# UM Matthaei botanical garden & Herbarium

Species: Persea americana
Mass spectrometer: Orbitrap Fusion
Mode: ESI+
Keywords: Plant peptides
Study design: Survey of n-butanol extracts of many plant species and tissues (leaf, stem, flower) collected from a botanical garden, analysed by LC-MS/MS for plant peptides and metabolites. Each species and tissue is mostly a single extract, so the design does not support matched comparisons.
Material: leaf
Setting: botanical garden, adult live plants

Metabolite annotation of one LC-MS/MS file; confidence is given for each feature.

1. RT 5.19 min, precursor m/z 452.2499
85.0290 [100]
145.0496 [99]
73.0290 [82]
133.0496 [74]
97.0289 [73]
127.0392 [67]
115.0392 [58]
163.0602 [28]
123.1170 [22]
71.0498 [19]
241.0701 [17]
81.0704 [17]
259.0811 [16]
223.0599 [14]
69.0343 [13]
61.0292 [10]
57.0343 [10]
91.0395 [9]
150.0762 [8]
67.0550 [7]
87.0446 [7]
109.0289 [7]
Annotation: Likely formula C20H34O10 ([M+NH4]+, ion C20H38NO10+).
Annotated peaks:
  57.0343: C3H5O+
  61.0292: C2H5O2+
  67.0550: C5H7+
  69.0343: C4H5O+
  71.0498: C4H7O+
  73.0290: C3H5O2+
  81.0704: C6H9+
  85.0290: C4H5O2+
  87.0446: C4H7O2+
  91.0395: C3H7O3+
  97.0289: C5H5O2+
  109.0289: C6H5O2+
  115.0392: C5H7O3+
  123.1170: C9H15+
  127.0392: C6H7O3+
  133.0496: C5H9O4+
  145.0496: C6H9O4+
  150.0762: C5H12NO4+
  163.0602: C6H11O5+
  223.0599: C11H11O5+
  241.0701: C11H13O6+

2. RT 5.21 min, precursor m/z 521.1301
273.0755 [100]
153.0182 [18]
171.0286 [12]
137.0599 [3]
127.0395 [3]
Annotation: Composition C24H25O13+; not identified further. Class: Flavonoids.
Annotated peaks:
  153.0182: C7H5O4+
  171.0286: C7H7O5+
  273.0755: C15H13O5+

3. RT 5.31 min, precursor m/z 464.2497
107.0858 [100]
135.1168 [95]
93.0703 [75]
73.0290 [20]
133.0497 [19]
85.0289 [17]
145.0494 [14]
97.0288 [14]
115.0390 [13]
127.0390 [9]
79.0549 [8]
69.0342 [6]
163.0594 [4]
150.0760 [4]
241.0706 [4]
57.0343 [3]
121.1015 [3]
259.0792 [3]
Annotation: CC1(C)C2CC=C(COC3OC(COC4OCC(O)(CO)C4O)C(O)C(O)C3O)C1C2 or a close isomer (C21H34O10, [M+NH4]+). Class: Prenol lipids.
Structure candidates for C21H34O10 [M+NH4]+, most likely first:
  CC1(C)C2CC=C(COC3OC(COC4OC(CO)C(O)C4O)C(O)C(O)C3O)C1C2 9%
  CC1(C)C2CC=C(COC3OC(COC4OCC(O)(CO)C4O)C(O)C(O)C3O)C1C2 9%
  CC1(C)C2C=C(COC3OC(COC4OCC(O)(CO)C4O)C(O)C(O)C3O)CC1C2 8%
  CC1(C)C2CC=C(COC3OC(COC4OCC(O)C(O)C4O)C(O)C(O)C3O)C1C2 5%
  other 69%
Annotated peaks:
  69.0342: C4H5O+
  73.0290: C3H5O2+
  79.0549: C6H7+
  85.0289: C4H5O2+
  93.0703: C7H9+
  97.0288: C5H5O2+
  107.0858: C8H11+
  115.0390: C5H7O3+
  127.0390: C6H7O3+
  133.0497: C5H9O4+
  135.1168: C10H15+
  145.0494: C6H9O4+
  163.0594: C6H11O5+

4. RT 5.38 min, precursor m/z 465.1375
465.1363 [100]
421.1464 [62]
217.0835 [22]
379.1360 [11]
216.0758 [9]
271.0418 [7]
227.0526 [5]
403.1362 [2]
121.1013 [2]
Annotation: Likely formula C20H26O11 ([M+Na]+, ion C20H26NaO11+).
Structure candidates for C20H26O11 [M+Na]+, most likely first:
  CC=Cc1cc(OC)c(OC2OC(COC(=O)CC(=O)O)C(O)C(O)C2O)c(OC)c1 (in silico) 18%
  other 82%
Annotated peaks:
  216.0758: C11H13NaO3+•
  217.0835: C11H14NaO3+
  227.0526: C8H12NaO6+
  271.0418: C9H12NaO8+
  379.1360: C17H24NaO8+
  421.1464: C19H26NaO9+
  465.1363: C20H26NaO11+ (precursor)

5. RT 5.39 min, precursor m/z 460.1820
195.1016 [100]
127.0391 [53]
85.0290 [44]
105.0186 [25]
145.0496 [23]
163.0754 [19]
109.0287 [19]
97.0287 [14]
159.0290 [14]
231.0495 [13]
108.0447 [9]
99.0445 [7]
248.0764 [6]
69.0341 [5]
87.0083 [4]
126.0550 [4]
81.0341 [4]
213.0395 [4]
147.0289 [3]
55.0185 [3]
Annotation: Likely formula C20H26O11 ([M+NH4]+, ion C20H30NO11+).
Structure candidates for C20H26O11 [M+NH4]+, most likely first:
  C=CCc1cc(OC)c(OC2OC(COC(=O)CC(=O)O)C(O)C(O)C2O)c(OC)c1 (in silico) 11%
  other 89%
Annotated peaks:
  69.0341: C4H5O+
  85.0290: C4H5O2+
  97.0287: C5H5O2+
  99.0445: C5H7O2+
  105.0186: C3H5O4+
  109.0287: C6H5O2+
  127.0391: C6H7O3+
  145.0496: C6H9O4+
  159.0290: C6H7O5+
  163.0754: C10H11O2+
  195.1016: C11H15O3+
  231.0495: C9H11O7+
  248.0764: C9H14NO7+

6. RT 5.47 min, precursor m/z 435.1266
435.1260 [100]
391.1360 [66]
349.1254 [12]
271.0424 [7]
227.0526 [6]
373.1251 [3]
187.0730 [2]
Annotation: Likely formula C19H24O10 ([M+Na]+, ion C19H24NaO10+).
Structure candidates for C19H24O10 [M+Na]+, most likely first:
  C=CCc1ccc(OC2OC(COC(=O)CC(=O)O)C(O)C(O)C2O)c(OC)c1 45%
  other 55%
Annotated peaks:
  227.0526: C8H12NaO6+
  271.0424: C9H12NaO8+
  349.1254: C16H22NaO7+
  373.1251: C18H22NaO7+
  391.1360: C18H24NaO8+
  435.1260: C19H24NaO10+ (precursor)

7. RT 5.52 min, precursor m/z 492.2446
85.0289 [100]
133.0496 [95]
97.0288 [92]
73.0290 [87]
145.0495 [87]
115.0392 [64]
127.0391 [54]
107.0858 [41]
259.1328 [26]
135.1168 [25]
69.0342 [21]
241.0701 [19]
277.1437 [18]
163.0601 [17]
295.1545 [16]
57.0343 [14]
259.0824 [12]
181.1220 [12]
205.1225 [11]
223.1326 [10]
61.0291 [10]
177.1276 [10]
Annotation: Likely formula C22H34O11 ([M+NH4]+, ion C22H38NO11+).
Annotated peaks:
  57.0343: C3H5O+
  61.0291: C2H5O2+
  69.0342: C4H5O+
  73.0290: C3H5O2+
  85.0289: C4H5O2+
  97.0288: C5H5O2+
  107.0858: C8H11+
  115.0392: C5H7O3+
  127.0391: C6H7O3+
  133.0496: C5H9O4+
  135.1168: C10H15+
  145.0495: C6H9O4+
  163.0601: C6H11O5+
  177.1276: C12H17O+
  181.1220: C11H17O2+
  205.1225: C13H17O2+
  223.1326: C13H19O3+
  241.0701: C11H13O6+
  259.0824: C11H15O7+
  259.1328: C16H19O3+
  295.1545: C16H23O5+

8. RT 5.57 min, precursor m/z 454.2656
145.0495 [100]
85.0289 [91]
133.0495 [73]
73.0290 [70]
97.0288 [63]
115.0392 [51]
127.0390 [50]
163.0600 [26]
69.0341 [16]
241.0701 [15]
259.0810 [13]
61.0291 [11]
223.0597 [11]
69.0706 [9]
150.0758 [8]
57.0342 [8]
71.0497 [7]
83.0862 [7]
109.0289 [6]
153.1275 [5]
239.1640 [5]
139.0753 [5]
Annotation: Likely formula C20H36O10 ([M+NH4]+, ion C20H40NO10+). Class: Fatty Acyls.
Annotated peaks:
  57.0342: C3H5O+
  61.0291: C2H5O2+
  69.0341: C4H5O+
  69.0706: C5H9+
  71.0497: C4H7O+
  73.0290: C3H5O2+
  83.0862: C6H11+
  85.0289: C4H5O2+
  97.0288: C5H5O2+
  109.0289: C6H5O2+
  115.0392: C5H7O3+
  127.0390: C6H7O3+
  133.0495: C5H9O4+
  139.0753: C8H11O2+
  145.0495: C6H9O4+
  150.0758: C5H12NO4+
  153.1275: C10H17O+
  163.0600: C6H11O5+
  223.0597: C11H11O5+
  239.1640: C14H23O3+
  241.0701: C11H13O6+

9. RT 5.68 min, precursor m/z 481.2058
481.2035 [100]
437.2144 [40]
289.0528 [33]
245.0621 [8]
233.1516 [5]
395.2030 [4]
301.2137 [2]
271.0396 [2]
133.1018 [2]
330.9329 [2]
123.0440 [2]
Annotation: Likely formula C22H34O10 ([M+Na]+, ion C22H34NaO10+).
Structure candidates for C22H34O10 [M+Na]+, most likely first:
  CC1=CC(O)CC(C)(C)C1C=CC(C)OC1OC(COC(=O)CC(=O)O)C(O)C(O)C1O (in silico) 10%
  CC1=C(C=CC(C)O)C(C)(C)CC(OC2OC(COC(=O)CC(=O)O)C(O)C(O)C2O)C1 (in silico) 4%
  other 86%
Annotated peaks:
  133.1018: C10H13+
  233.1516: C13H22NaO2+
  289.0528: C9H14NaO9+
  301.2137: C18H30NaO2+
  395.2030: C19H32NaO7+
  437.2144: C21H34NaO8+
  481.2035: C22H34NaO10+ (precursor)

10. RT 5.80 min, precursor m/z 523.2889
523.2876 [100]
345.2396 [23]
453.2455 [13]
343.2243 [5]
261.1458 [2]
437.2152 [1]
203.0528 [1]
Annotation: Likely formula C26H44O9 ([M+Na]+, ion C26H44NaO9+).
Annotated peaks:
  261.1458: C14H22NaO3+
  343.2243: C20H32NaO3+
  345.2396: C20H34NaO3+
  437.2152: C21H34NaO8+
  453.2455: C22H38NaO8+
  523.2876: C26H44NaO9+ (precursor)

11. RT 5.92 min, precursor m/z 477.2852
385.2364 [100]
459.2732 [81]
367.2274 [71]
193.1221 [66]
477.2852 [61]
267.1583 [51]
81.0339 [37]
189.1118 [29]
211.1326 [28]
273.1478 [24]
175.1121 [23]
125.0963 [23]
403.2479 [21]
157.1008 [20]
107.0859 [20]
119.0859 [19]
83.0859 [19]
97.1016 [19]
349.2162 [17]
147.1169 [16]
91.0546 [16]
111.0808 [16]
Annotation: Composition C27H41O7+; not identified further.
Annotated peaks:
  81.0339: C5H5O+
  83.0859: C6H11+
  91.0546: C7H7+
  97.1016: C7H13+
  107.0859: C8H11+
  111.0808: C7H11O+
  119.0859: C9H11+
  125.0963: C8H13O+
  147.1169: C11H15+
  157.1008: C12H13+
  175.1121: C12H15O+
  189.1118: C9H17O4+
  193.1221: C12H17O2+
  211.1326: C12H19O3+
  267.1583: C15H23O4+
  273.1478: C17H21O3+
  349.2162: C24H29O2+
  367.2274: C24H31O3+
  385.2364: C24H33O4+
  403.2479: C24H35O5+
  459.2732: C27H39O6+
  477.2852: C27H41O7+ (precursor)

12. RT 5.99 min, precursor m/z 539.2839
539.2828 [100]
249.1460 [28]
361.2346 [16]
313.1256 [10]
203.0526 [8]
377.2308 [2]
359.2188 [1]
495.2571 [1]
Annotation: Likely formula C26H44O10 ([M+Na]+, ion C26H44NaO10+).
Annotated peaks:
  203.0526: C6H12NaO6+
  249.1460: C13H22NaO3+
  313.1256: C13H22NaO7+
  359.2188: C20H32NaO4+
  361.2346: C20H34NaO4+
  377.2308: C20H34NaO5+
  539.2828: C26H44NaO10+ (precursor)

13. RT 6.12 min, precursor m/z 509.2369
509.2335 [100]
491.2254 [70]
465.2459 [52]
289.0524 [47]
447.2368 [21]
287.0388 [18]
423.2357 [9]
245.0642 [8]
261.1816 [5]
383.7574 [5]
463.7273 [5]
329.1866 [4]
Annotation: Likely formula C24H38O10 ([M+Na]+, ion C24H38NaO10+).
Annotated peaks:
  245.0642: C8H14NaO7+
  261.1816: C15H26NaO2+
  289.0524: C9H14NaO9+
  423.2357: C21H36NaO7+
  447.2368: C23H36NaO7+
  465.2459: C23H38NaO8+
  491.2254: C24H36NaO9+
  509.2335: C24H38NaO10+ (precursor)

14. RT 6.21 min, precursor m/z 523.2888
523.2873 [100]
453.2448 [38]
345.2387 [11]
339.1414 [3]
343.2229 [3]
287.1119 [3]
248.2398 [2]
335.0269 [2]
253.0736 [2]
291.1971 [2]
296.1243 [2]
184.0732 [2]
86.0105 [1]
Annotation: Likely formula C26H44O9 ([M+Na]+, ion C26H44NaO9+).
Annotated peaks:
  287.1119: C13H19O7+
  339.1414: C15H24NaO7+
  453.2448: C22H38NaO8+
  523.2873: C26H44NaO9+ (precursor)

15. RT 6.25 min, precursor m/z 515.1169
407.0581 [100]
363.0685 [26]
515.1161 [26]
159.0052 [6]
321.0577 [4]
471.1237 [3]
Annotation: Likely formula C23H24O12 ([M+Na]+, ion C23H24NaO12+).
Annotated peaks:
  159.0052: C7H4NaO3+
  363.0685: C15H16NaO9+
  407.0581: C16H16NaO11+
  515.1161: C23H24NaO12+ (precursor)

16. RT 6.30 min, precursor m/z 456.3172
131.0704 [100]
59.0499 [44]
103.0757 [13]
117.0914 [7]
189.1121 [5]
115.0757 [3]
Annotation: Likely formula C21H42O9 ([M+NH4]+, ion C21H46NO9+).
Structure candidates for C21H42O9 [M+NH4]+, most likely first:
  CC(O)COC(C)COC(C)COC(C)COC(C)COC(C)COC(C)C(=O)O (in silico) 15%
  CC(O)COC(C)COC(C)COC(C)COC(C)COC(C)COCCC(=O)O 5%
  other 80%
Annotated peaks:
  59.0499: C3H7O+
  103.0757: C5H11O2+
  117.0914: C6H13O2+
  131.0704: C6H11O3+
  189.1121: C9H17O4+

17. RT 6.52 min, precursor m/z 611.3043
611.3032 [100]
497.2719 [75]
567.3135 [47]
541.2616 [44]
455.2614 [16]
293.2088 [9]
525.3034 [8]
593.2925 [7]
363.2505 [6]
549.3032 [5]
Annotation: Likely formula C29H48O12 ([M+Na]+, ion C29H48NaO12+).
Annotated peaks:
  293.2088: C16H30NaO3+
  363.2505: C20H36NaO4+
  455.2614: C22H40NaO8+
  497.2719: C24H42NaO9+
  525.3034: C26H46NaO9+
  541.2616: C25H42NaO11+
  549.3032: C28H46NaO9+
  567.3135: C28H48NaO10+
  593.2925: C29H46NaO11+
  611.3032: C29H48NaO12+ (precursor)

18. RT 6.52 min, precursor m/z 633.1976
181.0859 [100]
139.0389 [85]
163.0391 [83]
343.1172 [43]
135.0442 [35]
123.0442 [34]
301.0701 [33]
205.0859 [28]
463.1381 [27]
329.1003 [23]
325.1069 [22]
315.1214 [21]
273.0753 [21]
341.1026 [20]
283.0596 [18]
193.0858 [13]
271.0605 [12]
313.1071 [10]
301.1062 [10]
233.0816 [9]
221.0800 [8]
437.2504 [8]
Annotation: Likely formula C34H32O12 ([M+H]+, ion C34H33O12+).
Annotated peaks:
  123.0442: C7H7O2+
  135.0442: C8H7O2+
  139.0389: C7H7O3+
  163.0391: C9H7O3+
  181.0859: C10H13O3+
  193.0858: C11H13O3+
  205.0859: C12H13O3+
  221.0800: C12H13O4+
  233.0816: C13H13O4+
  271.0605: C15H11O5+
  273.0753: C15H13O5+
  283.0596: C16H11O5+
  301.0701: C16H13O6+
  301.1062: C17H17O5+
  313.1071: C18H17O5+
  325.1069: C19H17O5+
  341.1026: C19H17O6+
  343.1172: C19H19O6+
  463.1381: C26H23O8+

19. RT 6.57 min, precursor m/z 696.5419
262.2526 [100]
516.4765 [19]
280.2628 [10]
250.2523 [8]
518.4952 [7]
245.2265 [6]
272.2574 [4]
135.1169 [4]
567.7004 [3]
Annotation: Likely formula C40H73NO8 ([M+H]+, ion C40H74NO8+). Class: Sphingolipids.
Annotated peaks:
  245.2265: C18H29+
  250.2523: C17H32N+
  262.2526: C18H32N+
  272.2574: C16H34NO2+
  280.2628: C18H34NO+
  516.4765: C34H62NO2+
  518.4952: C34H64NO2+

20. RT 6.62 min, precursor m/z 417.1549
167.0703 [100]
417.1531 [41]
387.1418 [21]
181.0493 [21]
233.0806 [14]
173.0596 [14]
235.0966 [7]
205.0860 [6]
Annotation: Composition C22H25O8+; not identified further.
Structure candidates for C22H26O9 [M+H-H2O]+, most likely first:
  Ciwujiatone, COc1cc(C(=O)C2COC(c3cc(OC)c(O)c(OC)c3)C2CO)cc(OC)c1O 34%
  other 66%
Annotated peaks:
  167.0703: C9H11O3+
  173.0596: C11H9O2+
  181.0493: C9H9O4+
  205.0860: C12H13O3+
  233.0806: C13H13O4+
  235.0966: C13H15O4+
  417.1531: C22H25O8+ (precursor)

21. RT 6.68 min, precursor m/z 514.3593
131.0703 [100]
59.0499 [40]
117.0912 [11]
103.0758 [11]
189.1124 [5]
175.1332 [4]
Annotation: Likely formula C24H48O10 ([M+NH4]+, ion C24H52NO10+).
Structure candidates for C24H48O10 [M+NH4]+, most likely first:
  CC(O)COC(C)COC(C)COC(C)COC(C)COC(C)COC(C)COC(C)C(=O)O (in silico) 16%
  CC(O)COC(C)COC(C)COC(C)C(=O)OC(C)COC(C)COC(C)COC(C)CO 8%
  CC(O)COC(C)COC(C)COC(C)COC(C)COC(C)COC(C)COCCC(=O)O 4%
  other 72%
Annotated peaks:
  59.0499: C3H7O+
  103.0758: C5H11O2+
  117.0912: C6H13O2+
  131.0703: C6H11O3+
  175.1332: C9H19O3+
  189.1124: C9H17O4+

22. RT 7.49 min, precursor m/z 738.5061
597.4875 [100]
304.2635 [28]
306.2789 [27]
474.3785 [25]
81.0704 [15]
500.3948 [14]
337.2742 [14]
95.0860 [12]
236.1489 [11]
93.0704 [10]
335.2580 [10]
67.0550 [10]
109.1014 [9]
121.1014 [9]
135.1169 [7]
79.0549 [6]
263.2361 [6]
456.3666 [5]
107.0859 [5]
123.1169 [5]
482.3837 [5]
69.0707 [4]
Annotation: PE 36:5, C41H72NO8P, [M+H]+; phosphatidylethanolamine by its class-specific fragments. Sum composition; the individual chains are not resolved.
Annotated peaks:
  67.0550: C5H7+
  69.0707: C5H9+
  79.0549: C6H7+
  81.0704: C6H9+
  93.0704: C7H9+
  95.0860: C7H11+
  107.0859: C8H11+
  109.1014: C8H13+
  121.1014: C9H13+
  123.1169: C9H15+
  135.1169: C10H15+
  236.1489: C10H22NO5+
  263.2361: C18H31O+
  304.2635: C20H34NO+
  306.2789: C20H36NO+
  335.2580: C21H35O3+
  337.2742: C21H37O3+
  482.3837: C28H52NO5+
  597.4875: C39H65O4+

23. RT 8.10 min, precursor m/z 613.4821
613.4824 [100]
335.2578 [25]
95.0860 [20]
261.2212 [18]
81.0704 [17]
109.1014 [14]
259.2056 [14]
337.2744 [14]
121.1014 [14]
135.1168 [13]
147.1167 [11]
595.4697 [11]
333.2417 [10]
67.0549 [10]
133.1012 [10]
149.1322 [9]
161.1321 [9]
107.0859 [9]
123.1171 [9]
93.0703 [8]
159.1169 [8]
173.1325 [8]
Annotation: Likely formula C39H64O5 ([M+H]+, ion C39H65O5+). Class: Glycerolipids.
Annotated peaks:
  67.0549: C5H7+
  81.0704: C6H9+
  93.0703: C7H9+
  95.0860: C7H11+
  107.0859: C8H11+
  109.1014: C8H13+
  121.1014: C9H13+
  123.1171: C9H15+
  133.1012: C10H13+
  135.1168: C10H15+
  147.1167: C11H15+
  149.1322: C11H17+
  159.1169: C12H15+
  161.1321: C12H17+
  173.1325: C13H17+
  259.2056: C18H27O+
  261.2212: C18H29O+
  333.2417: C21H33O3+
  335.2578: C21H35O3+
  337.2744: C21H37O3+
  613.4824: C39H65O5+ (precursor)

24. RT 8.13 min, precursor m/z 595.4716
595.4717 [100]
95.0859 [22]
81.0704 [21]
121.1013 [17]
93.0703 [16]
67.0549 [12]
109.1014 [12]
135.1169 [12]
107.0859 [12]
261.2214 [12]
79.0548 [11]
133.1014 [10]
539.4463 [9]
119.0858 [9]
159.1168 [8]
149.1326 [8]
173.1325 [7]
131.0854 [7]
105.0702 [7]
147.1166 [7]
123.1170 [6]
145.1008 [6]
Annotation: Composition C39H63O4+; not identified further. Class: Glycerolipids.
Annotated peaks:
  67.0549: C5H7+
  79.0548: C6H7+
  81.0704: C6H9+
  93.0703: C7H9+
  95.0859: C7H11+
  105.0702: C8H9+
  107.0859: C8H11+
  109.1014: C8H13+
  119.0858: C9H11+
  121.1013: C9H13+
  123.1170: C9H15+
  131.0854: C10H11+
  133.1014: C10H13+
  135.1169: C10H15+
  145.1008: C11H13+
  147.1166: C11H15+
  149.1326: C11H17+
  159.1168: C12H15+
  173.1325: C13H17+
  261.2214: C18H29O+
  539.4463: C36H59O3+
  595.4717: C39H63O4+ (precursor)

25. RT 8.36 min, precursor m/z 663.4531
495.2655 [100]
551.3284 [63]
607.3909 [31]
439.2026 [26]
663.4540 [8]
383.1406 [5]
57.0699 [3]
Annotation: [M+H]+, C42H63O4P, CC(C)(C)c1ccc(OP(=O)(Oc2ccc(C(C)(C)C)cc2C(C)(C)C)Oc2ccc(C(C)(C)C)cc2C(C)(C)C)c(C(C)(C)C)c1, Tris(2,4-di-tert-butylphenyl)phosphate [level 2].
Annotated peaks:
  383.1406: C22H24O4P+
  439.2026: C26H32O4P+
  495.2655: C30H40O4P+
  551.3284: C34H48O4P+
  607.3909: C38H56O4P+
  663.4540: C42H64O4P+ (precursor)

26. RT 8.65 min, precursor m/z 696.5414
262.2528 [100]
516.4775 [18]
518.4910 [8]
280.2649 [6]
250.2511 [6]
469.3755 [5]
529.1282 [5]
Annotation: Likely formula C40H73NO8 ([M+H]+, ion C40H74NO8+).
Annotated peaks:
  262.2528: C18H32N+
  280.2649: C18H34NO+
  516.4775: C34H62NO2+
